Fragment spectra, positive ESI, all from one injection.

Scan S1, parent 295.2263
67.055 523 C5H7+
69.071 302 C5H9+
71.086 332 C5H11+
79.055 300 C6H7+
81.070 515 C6H9+
93.070 499 C7H9+
95.086 449 C7H11+
107.086 382 C8H11+
277.216 999 C18H29O2+ loss of H2O
295.227 445 precursor
The ion is C18H31O3+. Confidence 1.00. Eluted at 2.9 min.

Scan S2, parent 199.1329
57.071 95 C4H9+
107.086 140 C8H11+ loss of C3H8O3
111.044 999 C6H7O2+ loss of C5H12O
125.060 267 C7H9O2+ loss of C4H10O
135.081 144 C9H11O+ loss of C2H8O2
135.117 225 C10H15+ loss of CH2O2 + H2O
145.101 170 C11H13+ loss of 3 H2O
158.154 140
163.112 255 C11H15O+ loss of 2 H2O
181.122 402 C11H17O2+ loss of H2O
The ion is C11H19O3+. Confidence 1.00. Eluted at 3.1 min.

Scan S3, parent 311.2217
67.055 381 C5H7+
71.086 381 C5H11+
95.086 369 C7H11+
99.081 348 C6H11O+
109.102 361 C8H13+
139.112 360 C9H15O+
151.112 310 C10H15O+
275.201 355 C18H27O2+ loss of 2 H2O
293.211 999 C18H29O3+ loss of H2O
311.220 334 precursor
The ion is C18H31O4+. Confidence 1.00. Eluted at 3.1 min.

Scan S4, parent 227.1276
79.055 195 C6H7+
81.071 256 C6H9+
93.070 384 C7H9+
95.086 482 C7H11+
107.086 278 C8H11+
135.117 692 C10H15+ loss of C2H4O4
145.101 387 C11H13+ loss of CH6O4
163.112 920 C11H15O+ loss of CH2O2 + H2O
181.122 205 C11H17O2+ loss of CH2O2
227.128 999 precursor
The ion is C12H19O4+. Confidence 1.00. Eluted at 3.2 min.

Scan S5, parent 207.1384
79.055 380 C6H7+
81.071 292 C6H9+
91.055 346 C7H7+
93.071 999 C7H9+
105.071 236 C8H9+
147.117 775 C11H15+ loss of C2H4O2
149.096 283 C10H13O+ loss of C3H6O
171.117 262 C13H15+ loss of 2 H2O
189.128 244 C13H17O+ loss of H2O
207.138 462 precursor
The ion is C13H19O2+. Confidence 1.00. Eluted at 3.3 min.

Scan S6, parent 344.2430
67.055 808 C5H7+
79.055 789 C6H7+
81.071 944 C6H9+
91.055 736 C7H7+
93.071 999 C7H9+
95.086 618 C7H11+
105.070 567 C8H9+
119.086 539 C9H11+
121.102 679 C9H13+
167.107 533 C10H15O2+
Ion C18H34NO5+, likely [M+NH4]+ of C18H30O5; structure open. Confidence 0.97. Eluted at 3.3 min.

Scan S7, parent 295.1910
67.055 90 C5H7+
81.071 154 C6H9+
95.086 80 C7H11+
109.065 77 C7H9O+
111.045 115 C6H7O2+
137.060 999 C8H9O2+
231.175 83 C16H23O+ loss of CH2O2 + H2O
249.185 68 C16H25O2+ loss of CH2O2
277.181 415 C17H25O3+ loss of H2O
277.216 112
Ion C17H27O4+, likely [M+H]+ of C17H26O4; structure open. Confidence 0.82. Eluted at 3.4 min.

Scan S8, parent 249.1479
67.055 274 C5H7+
79.055 557 C6H7+
81.070 408 C6H9+
93.070 415 C7H9+
105.070 317 C8H9+
107.049 463 C7H7O+
121.065 245 C8H9O+
137.060 575 C8H9O2+
231.138 405 C15H19O2+ loss of H2O
249.148 999 precursor
The ion is C15H21O3+. Confidence 1.00. Eluted at 3.4 min.

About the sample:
Source: Malleastrum horokoke
MS platform: Q Exactive
Material: leaves
Method: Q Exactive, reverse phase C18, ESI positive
Extract: ethyl acetate (100%)
Study: sdiv ecometabolomics toydataset
Keywords: ecometabolomics
